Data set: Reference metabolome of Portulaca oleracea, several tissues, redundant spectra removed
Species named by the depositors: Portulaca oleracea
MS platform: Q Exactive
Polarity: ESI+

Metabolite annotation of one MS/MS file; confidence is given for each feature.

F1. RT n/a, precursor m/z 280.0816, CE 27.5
	55.055; 2
	70.066; 4 C4H8N+
	72.082; 6
	84.081; 8 C5H10N+
	86.097; 10
	91.055; 11 C7H7+
	119.049; 30 C8H7O+
	129.102; 4
	147.044; 100 C9H7O2+
	149.023; 3
	150.027; 2
	201.078; 6
	230.118; 3
	262.144; 11
Call: The ion is C13H14NO6+.

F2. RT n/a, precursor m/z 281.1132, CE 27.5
	70.029; 5 C3H4NO+
	84.081; 5
	88.040; 30 C3H6NO2+
	91.054; 16 C7H7+ benzyl/tropylium
	103.055; 7 C8H7+
	120.081; 100 C8H10N+ phenylalanine immonium
	130.065; 6 C9H8N+
	166.086; 41 C9H12NO2+ (*NC(Cc1ccccc1)C(=O)O)
	175.087; 13 C10H11N2O+
	200.071; 17 C12H10NO2+
	221.092; 10 C11H13N2O3+ (*C(N)C(=O)NC(Cc1ccccc1)C(=O)O)
	235.108; 16 C12H15N2O3+
	246.076; 10 C13H12NO4+
	281.113; 7 C13H17N2O5+ (precursor)
Call: Neutral formula C13H16N2O5 ([M+H]+); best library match Asp-Phe, SMILES NC(CC(=O)O)C(=O)NC(Cc1ccccc1)C(=O)O.

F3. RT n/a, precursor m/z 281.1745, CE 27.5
	55.055; 36 C4H7+
	57.034; 33 C3H5O+
	67.055; 88 C5H7+
	79.055; 100 C6H7+
	81.071; 64 C6H9+
	83.050; 35 C5H7O+
	91.055; 66 C7H7+
	93.070; 75 C7H9+
	95.050; 32 C6H7O+
	95.086; 40 C7H11+
	105.070; 52 C8H9+
	119.086; 33 C9H11+
	147.117; 42 C11H15+
	281.174; 34 C16H25O4+ (precursor)
Call: The ion is C16H25O4+.

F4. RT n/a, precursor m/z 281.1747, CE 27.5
	55.055; 40 C4H7+
	57.034; 36 C3H5O+
	67.055; 96 C5H7+
	79.055; 100 C6H7+
	81.071; 65 C6H9+
	83.050; 32 C5H7O+
	91.055; 68 C7H7+
	93.070; 76 C7H9+
	95.050; 31 C6H7O+
	95.086; 43 C7H11+
	105.070; 52 C8H9+
	147.117; 41 C11H15+
	171.117; 34 C13H15+
	281.175; 31 C16H25O4+ (precursor)
Call: The ion is C16H25O4+.

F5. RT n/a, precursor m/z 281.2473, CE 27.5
	55.055; 79 C4H7+
	67.055; 53 C5H7+
	69.071; 100 C5H9+
	79.055; 24 C6H7+
	81.071; 88 C6H9+
	83.086; 83 C6H11+
	93.070; 34 C7H9+
	95.086; 77 C7H11+
	97.102; 58 C7H13+
	107.086; 25 C8H11+
	109.102; 36 C8H13+
	121.101; 30 C9H13+
	245.227; 26 C18H29+
	263.237; 25 C18H31O+
Call: The ion is C18H33O2+. Class: Fatty Acyls.

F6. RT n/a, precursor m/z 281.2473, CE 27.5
	55.055; 60 C4H7+
	57.071; 46 C4H9+
	67.055; 58 C5H7+
	69.071; 100 C5H9+
	71.086; 30 C5H11+
	81.071; 69 C6H9+
	83.086; 90 C6H11+
	93.070; 35 C7H9+
	95.086; 87 C7H11+
	97.102; 64 C7H13+
	107.086; 32 C8H11+
	109.101; 48 C8H13+
	245.226; 43 C18H29+
	263.237; 39 C18H31O+
Call: The ion is C18H33O2+.

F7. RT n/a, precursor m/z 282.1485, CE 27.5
	179.085; 5 C14H11+
	191.085; 6 C15H11+
	203.085; 4
	207.080; 6 C15H11O+
	218.073; 5
	219.080; 11 C16H11O+
	221.060; 4
	221.095; 5 C16H13O+
	233.096; 5 C17H13O+
	234.104; 30 C17H14O+•
	235.075; 32
	236.083; 5
	250.099; 45 C17H14O2+•
	265.122; 100 C18H17O2+
Call: The ion is C18H20NO2+. Class: Aporphines.

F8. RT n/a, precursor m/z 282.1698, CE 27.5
	149.060; 3
	161.060; 3
	176.071; 5
	177.077; 2
	189.091; 4 C12H13O2+
	190.086; 2
	191.094; 57 C11H13NO2+•
	205.110; 3
	206.118; 11 C12H16NO2+
	220.133; 100 C13H18NO2+
	221.136; 2
	264.159; 21 C15H22NO3+
	282.170; 54 C15H24NO4+ (precursor)
Call: Likely formula C15H23NO4 ([M+H]+, ion C15H24NO4+).

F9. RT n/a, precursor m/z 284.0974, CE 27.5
	69.034; 34 C4H5O+
	73.029; 12 C3H5O2+
	81.034; 29 C5H5O+
	85.029; 97 C4H5O2+
	87.008; 39 C3H3O3+
	97.029; 55 C5H5O2+
	99.045; 16 C5H7O2+
	105.019; 52 C3H5O4+
	109.029; 29 C6H5O2+
	127.039; 100 C6H7O3+
	145.050; 74 C6H9O4+
	159.029; 23 C6H7O5+
	181.050; 10
	231.050; 25 C9H11O7+
Call: Likely formula C9H14O9 ([M+NH4]+, ion C9H18NO9+).
Ranked candidates for C9H14O9 [M+NH4]+: O=C(O)CC(=O)OCC1OC(O)C(O)C(O)C1O: 0.38; something else: 0.62

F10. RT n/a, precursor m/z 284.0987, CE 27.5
	55.019; 2
	94.066; 2
	110.035; 2
	135.030; 4 C5H3N4O+
	139.039; 5 C7H7O3+
	152.057; 100 C5H6N5O+
	153.041; 7 C5H5N4O2+
Call: Likely formula C10H13N5O5 ([M+H]+, ion C10H14N5O5+).
Ranked candidates for C10H13N5O5 [M+H]+: Guanosine, Nc1nc2c(ncn2C2OC(CO)C(O)C2O)c(=O)[nH]1: 0.43; something else: 0.57

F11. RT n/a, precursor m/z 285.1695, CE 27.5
	63.000; 12
	67.055; 15 C5H7+
	79.055; 14 C6H7+
	81.034; 100 C5H5O+
	81.071; 21 C6H9+
	83.086; 20 C6H11+
	91.055; 22 C7H7+
	95.050; 29 C6H7O+
	105.070; 14 C8H9+
	119.086; 12 C9H11+
	157.101; 14 C12H13+
	181.049; 64
	193.122; 45 C12H17O2+
	207.065; 35
Call: The ion is C15H25O5+.
Ranked candidates for C15H24O5 [M+H]+: O=C(CCCCCCCc1ccco1)OCC(O)CO (in silico): 0.11; CCC=CCC1C(=O)CCC1CC(=O)OCC(O)CO: 0.10; something else: 0.79

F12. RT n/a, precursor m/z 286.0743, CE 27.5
	70.066; 46 C4H8N+
	76.022; 5 C2H6NS+
	80.050; 8 C5H6N+
	84.081; 10 C5H10N+
	86.097; 12 C5H12N+
	95.050; 17 C6H7O+
	116.071; 6 C5H10NO2+
	122.027; 25 C3H8NO2S+
	122.060; 6 C7H8NO+
	123.044; 100 C7H7O2+
	150.055; 12 C8H8NO2+
	165.055; 35 C9H9O3+
	215.139; 11
	286.071; 6
Call: Likely formula C12H15NO5S ([M+H]+, ion C12H16NO5S+).
Ranked candidates for C12H15NO5S [M+H]+: O=C(O)C(CS)NC(Cc1ccc(O)cc1)C(=O)O: 0.24; NC(CSC(CC(=O)O)c1ccc(O)cc1)C(=O)O (in silico): 0.09; something else: 0.67

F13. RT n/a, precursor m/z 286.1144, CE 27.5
	70.066; 25 C4H8N+
	72.081; 17 C4H10N+
	84.081; 6 C5H10N+
	109.051; 15 C4H5N4+
	116.071; 24 C5H10NO2+
	126.078; 28
	127.061; 6 C4H7N4O+
	136.062; 13 C5H6N5+
	137.046; 38 C5H5N4O+
	138.077; 6
	154.072; 100 C5H8N5O+
	165.078; 5
	166.032; 10
	286.114; 26 C10H16N5O5+ (precursor)
Call: Likely formula C10H15N5O5 ([M+H]+, ion C10H16N5O5+).
Ranked candidates for C10H15N5O5 [M+H]+: Nc1ncnc(NC2OC(CO)C(O)C2O)c1NC=O: 0.04; Nc1ncnc2c1NC(O)N2C1OC(CO)C(O)C1O: 0.04; N=C1C2N=CN(C3OC(CO)C(O)C3O)C2N=CN1O: 0.03; something else: 0.89

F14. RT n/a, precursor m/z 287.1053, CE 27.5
	70.066; 8 C4H8N+
	72.081; 19 C4H10N+
	84.081; 9 C5H10N+
	88.040; 11 C3H6NO2+
	91.055; 10 C7H7+
	150.055; 12 C8H8NO2+
	165.079; 61 C9H11NO2+•
	166.032; 100 C8H8NOS+
	181.032; 11 C9H9O2S+
	198.058; 22 C9H12NO2S+
	207.047; 18 C11H11O2S+
	253.053; 10
	270.080; 24 C12H16NO4S+
	287.107; 42 C12H19N2O4S+ (precursor)
Call: Likely formula C12H18N2O4S ([M+H]+, ion C12H19N2O4S+).

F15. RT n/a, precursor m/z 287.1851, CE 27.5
	55.019; 20 C3H3O+
	55.055; 10 C4H7+
	67.055; 14 C5H7+
	71.050; 16 C4H7O+
	79.055; 9 C6H7+
	81.071; 12 C6H9+
	87.045; 7 C4H7O2+
	93.070; 9 C7H9+
	97.065; 100 C6H9O+
	109.102; 11 C8H13+
	153.018; 8
	195.138; 37 C12H19O2+
	213.149; 8 C12H21O3+
	287.185; 28 C15H27O5+ (precursor)
Call: The ion is C15H27O5+.

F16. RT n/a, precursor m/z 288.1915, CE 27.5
	55.055; 11 C4H7+
	60.056; 5
	70.066; 33 C4H8N+
	72.082; 100 C4H10N+
	84.081; 5 C5H10N+
	86.097; 66 C5H12N+
	129.102; 26 C6H13N2O+
	132.102; 12 C6H14NO2+
	143.118; 19 C7H15N2O+
	157.097; 12 C7H13N2O2+
	157.134; 10 C8H17N2O+
	175.119; 8
	185.128; 5 C9H17N2O2+
	189.124; 11 C8H17N2O3+
Call: Likely formula C13H25N3O4 ([M+H]+, ion C13H26N3O4+).
Ranked candidates for C13H25N3O4 [M+H]+: Val-Gly-Ile, CCC(C)C(NC(=O)CNC(=O)C(N)C(C)C)C(=O)O: 0.36; Val-Gly-Leu, CC(C)CC(NC(=O)CNC(=O)C(N)C(C)C)C(=O)O: 0.09; something else: 0.55

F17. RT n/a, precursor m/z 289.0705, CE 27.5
	65.039; 6
	93.034; 8
	107.050; 7 C7H7O+
	111.044; 23 C6H7O2+
	123.044; 85 C7H7O2+
	127.039; 46 C6H7O3+
	135.044; 100 C8H7O2+
	139.039; 45 C7H7O3+
	149.023; 7
	151.039; 18 C8H7O3+
	163.039; 32 C9H7O3+
	261.075; 6
	271.060; 12 C15H11O5+
	289.071; 17 C15H13O6+ (precursor)
Call: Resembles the [M+H]+ spectrum of Dihydrodaidzein (O=C1c2ccc(O)cc2OCC1c1ccc(O)cc1, m/z 257.0808); the precursor differs by +O2. 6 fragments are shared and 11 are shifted. Ion C15H13O6+, neutral C15H12O6. Treat the relationship as a lead only.

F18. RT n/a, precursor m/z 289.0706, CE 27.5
	65.039; 5 C5H5+
	107.049; 6 C7H7O+
	111.044; 23 C6H7O2+
	123.044; 42 C7H7O2+
	127.039; 45 C6H7O3+
	135.044; 100 C8H7O2+
	139.039; 36 C7H7O3+
	149.023; 6 C8H5O3+
	151.039; 17 C8H7O3+
	163.039; 23 C9H7O3+
	259.060; 6 C14H11O5+
	261.076; 8 C14H13O5+
	271.060; 10 C15H11O5+
	289.070; 14 C15H13O6+ (precursor)
Call: Likely formula C15H12O6 ([M+H]+, ion C15H13O6+).
Ranked candidates for C15H12O6 [M+H]+: 2-(3,4-dihydroxyphenyl)-2H-chromene-3,5,7-triol, OC1=Cc2c(O)cc(O)cc2OC1c1ccc(O)c(O)c1: 0.12; Oc1ccc2c(c1)OC1c3c(O)cc(O)cc3OC2C1O: 0.06; 2-(2,6-dihydroxyphenyl)-5,7-dihydroxy-4H-chromen-3-one, O=C1Cc2c(O)cc(O)cc2OC1c1c(O)cccc1O: 0.05; something else: 0.77

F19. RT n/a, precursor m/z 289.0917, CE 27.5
	69.034; 2
	85.029; 5 C4H5O2+
	127.039; 100 C6H7O3+
	135.044; 3
Call: The ion is C12H17O8+.

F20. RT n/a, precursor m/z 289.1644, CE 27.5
	81.071; 56 C6H9+
	93.070; 64 C7H9+
	95.086; 53 C7H11+
	97.065; 35 C6H9O+
	105.070; 39 C8H9+
	109.065; 31 C7H9O+
	121.065; 82 C8H9O+
	147.117; 58 C11H15+
	175.112; 39 C12H15O+
	193.122; 34 C12H17O2+
	211.133; 41 C12H19O3+
	217.122; 100 C14H17O2+
	235.133; 78 C14H19O3+
	253.143; 44 C14H21O4+
Call: Likely formula C14H24O6 ([M+H]+, ion C14H25O6+).
Ranked candidates for C14H24O6 [M+H]+: 3,10-dihydroxy-4,9-dimethyldodec-6-enedioic acid, CC(CC=CCC(C)C(O)CC(=O)O)C(O)CC(=O)O: 0.30; something else: 0.70
